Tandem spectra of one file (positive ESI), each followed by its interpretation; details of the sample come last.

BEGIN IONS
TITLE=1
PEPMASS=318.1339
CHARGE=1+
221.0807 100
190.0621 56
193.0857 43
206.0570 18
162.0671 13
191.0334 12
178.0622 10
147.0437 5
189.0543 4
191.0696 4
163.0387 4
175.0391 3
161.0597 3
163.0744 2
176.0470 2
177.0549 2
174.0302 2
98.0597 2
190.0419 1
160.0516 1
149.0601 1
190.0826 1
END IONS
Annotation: Level 2: Piperlongumine | C17H19NO5 | [M+H]+ | COc1cc(C=CC(=O)N2CCC=CC2=O)cc(OC)c1OC. (Phenylpropanoids and polyketides > Cinnamic acids and derivatives). tR 0.6 min.
Fragment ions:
  221.0807 C12H13O4+ (loss of C5H7NO)
  206.0570 C11H10O4+•
  193.0857 C11H13O3+
  191.0696 C11H11O3+
  191.0334 C10H7O4+
  190.0621 C11H10O3+•
  189.0543 C11H9O3+
  178.0622 C10H10O3+•
  177.0549 C10H9O3+ feruloyl acylium
  175.0391 C10H7O3+
  163.0744 C10H11O2+
  163.0387 C9H7O3+ caffeoyl acylium
  162.0671 C10H10O2+•
  161.0597 C10H9O2+
  149.0601 C9H9O2+
  147.0437 C9H7O2+ coumaroyl acylium
  98.0597 C5H8NO+

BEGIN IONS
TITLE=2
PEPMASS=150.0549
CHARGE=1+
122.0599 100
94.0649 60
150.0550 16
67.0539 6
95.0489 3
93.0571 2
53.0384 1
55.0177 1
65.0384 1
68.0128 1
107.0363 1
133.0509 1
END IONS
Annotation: The ion is C8H8NO2+. Class: Pyridines and derivatives. Confidence 1.00. tR 0.9 min.
Fragment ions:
  150.0550 C8H8NO2+ precursor
  122.0599 C7H8NO+ (loss of CO)
  94.0649 C6H8N+ (loss of C2O2)
  67.0539 C5H7+ (loss of C3HNO2)

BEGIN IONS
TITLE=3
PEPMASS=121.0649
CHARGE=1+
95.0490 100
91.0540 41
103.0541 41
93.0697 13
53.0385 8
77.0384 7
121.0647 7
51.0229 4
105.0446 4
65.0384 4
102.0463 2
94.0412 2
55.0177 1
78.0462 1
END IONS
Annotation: The ion is C8H9O+. Confidence 1.00. tR 1.1 min.
Fragment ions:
  121.0647 C8H9O+ precursor
  103.0541 C8H7+ (loss of H2O)
  95.0490 C6H7O+ (loss of C2H2)
  93.0697 C7H9+ (loss of CO)
  91.0540 C7H7+ (loss of CH2O)
  77.0384 C6H5+ (loss of C2H4O)
  53.0385 C4H5+ (loss of C4H4O)
  51.0229 C4H3+ (loss of C4H6O)

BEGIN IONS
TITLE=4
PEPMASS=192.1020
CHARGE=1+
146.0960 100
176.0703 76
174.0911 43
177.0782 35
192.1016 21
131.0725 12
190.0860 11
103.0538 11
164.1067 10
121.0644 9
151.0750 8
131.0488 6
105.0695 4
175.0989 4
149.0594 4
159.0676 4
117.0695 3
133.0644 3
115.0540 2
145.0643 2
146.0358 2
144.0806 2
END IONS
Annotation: The ion is C11H14NO2+. Confidence 0.98. tR 1.4 min.
Fragment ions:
  192.1016 C11H14NO2+ precursor
  177.0782 C10H11NO2+•
  176.0703 C10H10NO2+ (loss of CH4)
  174.0911 C11H12NO+ (loss of H2O)
  164.1067 C10H14NO+ (loss of CO)
  151.0750 C9H11O2+ (loss of C2H3N)
  149.0594 C9H9O2+ (loss of C2H5N)
  146.0960 C10H12N+ (loss of CH2O2)
  131.0725 C9H9N+•
  131.0488 C9H7O+ (loss of C2H7NO)
  121.0644 C8H9O+ (loss of C3H5NO)
  105.0695 C8H9+ (loss of C3H5NO2)
  103.0538 C8H7+ (loss of C3H7NO2)

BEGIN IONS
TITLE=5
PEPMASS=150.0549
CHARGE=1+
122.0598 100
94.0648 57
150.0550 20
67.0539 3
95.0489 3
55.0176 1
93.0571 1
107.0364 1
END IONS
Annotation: The ion is C8H8NO2+. Class: Pyridines and derivatives. Confidence 1.00. tR 1.4 min.
Fragment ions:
  150.0550 C8H8NO2+ precursor
  122.0598 C7H8NO+ (loss of CO)
  94.0648 C6H8N+ (loss of C2O2)

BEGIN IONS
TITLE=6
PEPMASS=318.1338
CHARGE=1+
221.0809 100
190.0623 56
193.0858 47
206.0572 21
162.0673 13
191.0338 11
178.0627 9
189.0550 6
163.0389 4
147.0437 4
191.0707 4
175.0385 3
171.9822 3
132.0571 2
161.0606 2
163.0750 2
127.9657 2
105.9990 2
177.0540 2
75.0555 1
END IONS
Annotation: Neutral formula C17H19NO5 ([M+H]+); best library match Piperlongumine, SMILES COc1cc(C=CC(=O)N2CCC=CC2=O)cc(OC)c1OC. (Phenylpropanoids and polyketides > Cinnamic acids and derivatives). tR 1.9 min.
Fragment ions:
  221.0809 C12H13O4+ (loss of C5H7NO)
  206.0572 C11H10O4+•
  193.0858 C11H13O3+
  191.0707 C11H11O3+
  191.0338 C10H7O4+
  190.0623 C11H10O3+•
  189.0550 C11H9O3+
  177.0540 C10H9O3+ feruloyl acylium
  175.0385 C10H7O3+
  163.0750 C10H11O2+
  163.0389 C9H7O3+ caffeoyl acylium
  162.0673 C10H10O2+•
  147.0437 C9H7O2+ coumaroyl acylium

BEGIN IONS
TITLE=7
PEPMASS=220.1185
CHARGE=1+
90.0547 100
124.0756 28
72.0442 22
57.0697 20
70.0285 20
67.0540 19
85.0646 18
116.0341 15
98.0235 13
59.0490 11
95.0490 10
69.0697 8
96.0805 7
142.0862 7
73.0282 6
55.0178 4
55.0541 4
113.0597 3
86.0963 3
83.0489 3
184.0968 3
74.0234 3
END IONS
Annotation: [M+H]+, C9H17NO5, CC(C)(CO)C(O)C(=O)NCCC(=O)O, pantothenic acid [level 2]. Belongs to Organooxygen compounds. tR 2.2 min.
Fragment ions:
  184.0968 C9H14NO3+ (loss of 2 H2O)
  142.0862 C7H12NO2+ (loss of C2H6O3)
  124.0756 C7H10NO+ (loss of C2H8O4)
  116.0341 C4H6NO3+
  113.0597 C6H9O2+
  98.0235 C4H4NO2+
  96.0805 C6H10N+
  95.0490 C6H7O+
  90.0547 C3H8NO2+
  86.0963 C5H12N+
  85.0646 C5H9O+
  83.0489 C5H7O+
  74.0234 C2H4NO2+
  73.0282 C3H5O2+
  72.0442 C3H6NO+
  70.0285 C3H4NO+
  69.0697 C5H9+
  67.0540 C5H7+
  59.0490 C3H7O+
  57.0697 C4H9+
  55.0541 C4H7+
  55.0178 C3H3O+

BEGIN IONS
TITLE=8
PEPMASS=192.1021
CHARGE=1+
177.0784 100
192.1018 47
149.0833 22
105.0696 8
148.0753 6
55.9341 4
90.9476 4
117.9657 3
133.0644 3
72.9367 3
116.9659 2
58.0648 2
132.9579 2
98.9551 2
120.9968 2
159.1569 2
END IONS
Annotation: The ion is C11H14NO2+. Confidence 0.99. tR 2.4 min.
Fragment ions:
  192.1018 C11H14NO2+ precursor
  177.0784 C10H11NO2+•
  149.0833 C9H11NO+•
  148.0753 C9H10NO+ (loss of C2H4O)
  105.0696 C8H9+ (loss of C3H5NO2)

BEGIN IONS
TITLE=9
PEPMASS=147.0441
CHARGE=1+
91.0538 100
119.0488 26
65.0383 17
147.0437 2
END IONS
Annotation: The ion is C9H7O2+. May be an in-source fragment. Confidence 1.00. tR 3.2 min.
Fragment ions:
  147.0437 C9H7O2+ precursor
  119.0488 C8H7O+ (loss of CO)
  91.0538 C7H7+ (loss of C2O2)
  65.0383 C5H5+ (loss of C4H2O2)

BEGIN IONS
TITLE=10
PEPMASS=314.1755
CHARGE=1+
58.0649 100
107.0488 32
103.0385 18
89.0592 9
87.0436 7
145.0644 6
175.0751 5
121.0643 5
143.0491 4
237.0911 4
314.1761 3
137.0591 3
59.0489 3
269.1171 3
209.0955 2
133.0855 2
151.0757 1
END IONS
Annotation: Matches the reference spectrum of Lotusine. Formula C19H24NO3, ion [M]+, structure COc1cc2c(cc1O)CC[N+](C)(C)C2Cc1ccc(O)cc1. The isomer Magnocurarine (COc1cc2c(cc1O)C(Cc1ccc(O)cc1)[N+](C)(C)CC2) fits about as well. Compound class: Organoheterocyclic compounds / Isoquinolines and derivatives. tR 3.2 min.
Fragment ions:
  314.1761 C19H24NO3+ precursor
  269.1171 C17H17O3+ (loss of C2H7N)
  237.0911 C16H13O2+ (loss of C3H11NO)
  209.0955 C15H13O+
  175.0751 C11H11O2+
  151.0757 C9H11O2+
  145.0644 C10H9O+
  143.0491 C10H7O+
  137.0591 C8H9O2+
  121.0643 C8H9O+
  107.0488 C7H7O+
  58.0649 C3H8N+

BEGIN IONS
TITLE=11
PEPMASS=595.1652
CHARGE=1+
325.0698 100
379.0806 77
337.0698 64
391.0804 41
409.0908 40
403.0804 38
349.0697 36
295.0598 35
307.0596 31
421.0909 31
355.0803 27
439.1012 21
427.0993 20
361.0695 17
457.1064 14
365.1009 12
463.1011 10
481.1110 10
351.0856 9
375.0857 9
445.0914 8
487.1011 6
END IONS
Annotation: [M+H]+, C27H30O15, O=c1cc(-c2ccc(O)cc2)oc2c(C3OC(CO)C(O)C(O)C3O)c(O)c(C3OC(CO)C(O)C(O)C3O)c(O)c12, Vicenin 2 [level 2]. (Phenylpropanoids and polyketides / Flavonoids). tR 3.7 min.
Fragment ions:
  481.1110 C25H21O10+
  463.1011 C25H19O9+
  445.0914 C25H17O8+
  365.1009 C21H17O6+
  355.0803 C19H15O7+
  351.0856 C20H15O6+
  337.0698 C19H13O6+
  325.0698 C18H13O6+
  307.0596 C18H11O5+
  295.0598 C17H11O5+

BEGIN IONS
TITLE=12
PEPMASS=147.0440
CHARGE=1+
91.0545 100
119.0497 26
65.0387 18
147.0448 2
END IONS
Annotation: The ion is C9H7O2+. May be an in-source fragment. Confidence 1.00. tR 3.7 min.
Fragment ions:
  147.0448 C9H7O2+ precursor
  119.0497 C8H7O+ (loss of CO)
  91.0545 C7H7+ (loss of C2O2)
  65.0387 C5H5+ (loss of C4H2O2)

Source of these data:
Organism or sample type: Piper nigrum
Method: Orbitrap ID-X, LC-MS/MS
Project: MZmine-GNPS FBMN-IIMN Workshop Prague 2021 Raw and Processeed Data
